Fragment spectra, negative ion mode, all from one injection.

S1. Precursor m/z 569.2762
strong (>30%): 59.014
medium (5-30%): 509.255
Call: Composition C32H41O9-; not identified further. Confidence 0.90. Energy setting: 27.5.

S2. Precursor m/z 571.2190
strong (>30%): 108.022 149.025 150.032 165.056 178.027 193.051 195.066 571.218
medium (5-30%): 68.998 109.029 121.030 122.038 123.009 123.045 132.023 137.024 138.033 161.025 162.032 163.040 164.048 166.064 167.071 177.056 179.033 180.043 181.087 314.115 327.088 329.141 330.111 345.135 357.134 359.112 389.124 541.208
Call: Ion C30H35O11-, likely [M-H]- of C30H36O11; structure open. Confidence 0.83. Energy setting: 27.5.
Structure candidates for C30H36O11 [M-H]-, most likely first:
  COc1cc(C(O)C(CO)Oc2ccc(C3OC(c4ccc(O)c(OC)c4)C(CO)C3CO)cc2OC)ccc1O: 0.15
  COc1cc(C(O)C(CO)Oc2ccc(CC3OC(c4ccc(O)c(OC)c4)C(CO)C3O)cc2OC)ccc1O: 0.14
  COc1cc(C(O)C(CO)Oc2ccc(CC3(O)COC(c4ccc(O)c(OC)c4)C3CO)cc2OC)ccc1O: 0.06
  COc1cc(CC2(O)COC(c3ccc(OC(CO)C(O)c4ccc(O)c(OC)c4)c(OC)c3)C2CO)ccc1O: 0.04
  COc1cc(C(O)C(CO)Oc2ccc(C(O)C3COCC3C(O)c3ccc(O)c(OC)c3)cc2OC)ccc1O: 0.04
  other: 0.57

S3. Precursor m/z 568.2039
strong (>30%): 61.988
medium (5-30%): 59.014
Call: Precursor ion composition C26H34NO13-; no structure assigned. Energy setting: 27.5.

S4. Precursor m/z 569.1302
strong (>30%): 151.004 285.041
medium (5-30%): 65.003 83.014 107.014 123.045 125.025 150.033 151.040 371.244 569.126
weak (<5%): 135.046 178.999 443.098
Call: Ion C28H25O13-, likely [M-H]- of C28H26O13; structure open. Class: Flavonoids. Confidence 1.00. Energy setting: 27.5.
Structure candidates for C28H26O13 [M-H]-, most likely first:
  O=C(OCC1OC(OC2C(=O)c3c(O)cc(O)cc3OC2c2ccc(O)c(O)c2)C(O)C(O)C1O)c1ccccc1 (in silico): 0.16
  other: 0.84

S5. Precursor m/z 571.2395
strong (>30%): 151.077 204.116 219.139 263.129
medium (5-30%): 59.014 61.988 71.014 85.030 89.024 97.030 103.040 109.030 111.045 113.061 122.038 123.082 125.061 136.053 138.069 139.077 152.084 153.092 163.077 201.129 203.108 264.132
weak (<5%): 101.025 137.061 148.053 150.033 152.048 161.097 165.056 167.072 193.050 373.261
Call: Ion C27H39O13-, likely [M-H]- of C27H40O13; structure open. Confidence 0.90. Energy setting: 27.5.
Structure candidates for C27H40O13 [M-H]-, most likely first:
  CC(C=CC1(O)C(C)=CC(=O)CC1(C)C)=CC(=O)OC1OC(COC2OC(C)C(O)C(O)C2O)C(O)C(O)C1O (in silico): 0.24
  other: 0.76

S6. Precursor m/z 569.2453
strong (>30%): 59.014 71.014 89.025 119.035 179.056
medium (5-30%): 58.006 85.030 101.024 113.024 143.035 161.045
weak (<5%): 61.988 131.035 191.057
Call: Ion C24H41O15-, likely [M-H]- of C24H42O15; structure open. Confidence 0.72. Energy setting: 27.5.

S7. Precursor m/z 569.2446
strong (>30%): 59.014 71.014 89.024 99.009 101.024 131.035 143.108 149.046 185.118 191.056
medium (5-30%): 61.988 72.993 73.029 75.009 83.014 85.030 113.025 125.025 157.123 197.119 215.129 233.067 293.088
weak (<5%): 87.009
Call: Fragments: 149.046 C5H9O5-, 143.108 C8H15O2-, 89.024 C3H5O3-, 59.014 C2H3O2-. Ion C24H41O15-, likely [M-H]- of C24H42O15; structure open. Confidence 0.77. Energy setting: 27.5.

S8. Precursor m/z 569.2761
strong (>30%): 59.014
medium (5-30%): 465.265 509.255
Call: Fragments: 509.255 C30H37O7-, 465.265 C29H37O5-, 59.014 C2H3O2-. Composition C32H41O9-; not identified further. Confidence 0.90. Energy setting: 27.5.

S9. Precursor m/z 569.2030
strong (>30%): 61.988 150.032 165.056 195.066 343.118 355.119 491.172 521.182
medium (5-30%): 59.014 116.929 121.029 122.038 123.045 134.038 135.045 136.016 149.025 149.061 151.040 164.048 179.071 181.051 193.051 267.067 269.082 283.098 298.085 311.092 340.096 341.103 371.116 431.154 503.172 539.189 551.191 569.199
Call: Assigned ions: 521.182 C29H29O9-, 343.118 C19H19O6-, 165.056 C9H9O3-. Composition C30H33O11-; not identified further. Confidence 1.00. Energy setting: 27.5.

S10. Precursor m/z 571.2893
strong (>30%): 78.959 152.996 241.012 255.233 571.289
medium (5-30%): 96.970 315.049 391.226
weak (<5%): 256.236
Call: [M-H]- of LPI 16:0, C25H49O12P (rule-based lipid annotation). Energy setting: 27.5.

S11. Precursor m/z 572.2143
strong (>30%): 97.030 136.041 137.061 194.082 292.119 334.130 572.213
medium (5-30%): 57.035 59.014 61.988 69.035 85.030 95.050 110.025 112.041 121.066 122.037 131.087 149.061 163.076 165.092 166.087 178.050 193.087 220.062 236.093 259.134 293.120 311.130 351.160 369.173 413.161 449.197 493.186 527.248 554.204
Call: Main product ions: 334.130 C17H20NO6-, 292.119 C15H18NO5-. Best ion formula, uncertain: C29H34NO11-. Confidence 0.58. Energy setting: 27.5.

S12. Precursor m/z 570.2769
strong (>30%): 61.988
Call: Formula only (level 4): ion C24H44NO14-; adduct uncertain. Energy setting: 27.5.

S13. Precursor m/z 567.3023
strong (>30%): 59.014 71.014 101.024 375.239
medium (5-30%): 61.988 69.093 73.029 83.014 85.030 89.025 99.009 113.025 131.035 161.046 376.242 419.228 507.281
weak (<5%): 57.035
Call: Main product ions: 375.239 C19H35O7-, 71.014 C3H3O2-, 59.014 C2H3O2-. Composition C26H47O13-; not identified further. Confidence 1.00. Energy setting: 27.5.

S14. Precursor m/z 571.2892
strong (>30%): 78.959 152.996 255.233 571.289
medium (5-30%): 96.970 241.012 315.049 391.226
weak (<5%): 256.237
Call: LPI 16:0, C25H49O12P, [M-H]-; lysophosphatidylinositol by its class-specific fragments. Energy setting: 27.5.

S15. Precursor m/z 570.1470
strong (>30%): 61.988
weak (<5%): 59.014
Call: The ion is best explained as C24H28NO15-. Energy setting: 27.5.

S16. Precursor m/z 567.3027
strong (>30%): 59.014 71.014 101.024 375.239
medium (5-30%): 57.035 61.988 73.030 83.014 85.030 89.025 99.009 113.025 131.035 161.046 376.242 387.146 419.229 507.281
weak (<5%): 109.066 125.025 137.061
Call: Composition C26H47O13-; not identified further. Confidence 1.00. Energy setting: 27.5.

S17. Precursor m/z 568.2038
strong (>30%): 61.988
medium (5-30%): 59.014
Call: Level 4: C26H34NO13-. Energy setting: 27.5.

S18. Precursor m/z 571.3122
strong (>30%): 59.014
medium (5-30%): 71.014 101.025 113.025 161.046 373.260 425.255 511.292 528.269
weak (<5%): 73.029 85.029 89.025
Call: Composition C29H47O11-; not identified further. Confidence 1.00. Energy setting: 27.5.

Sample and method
Organism listed for the study: Schisandra chinensis
Instrument: Q Exactive
Project: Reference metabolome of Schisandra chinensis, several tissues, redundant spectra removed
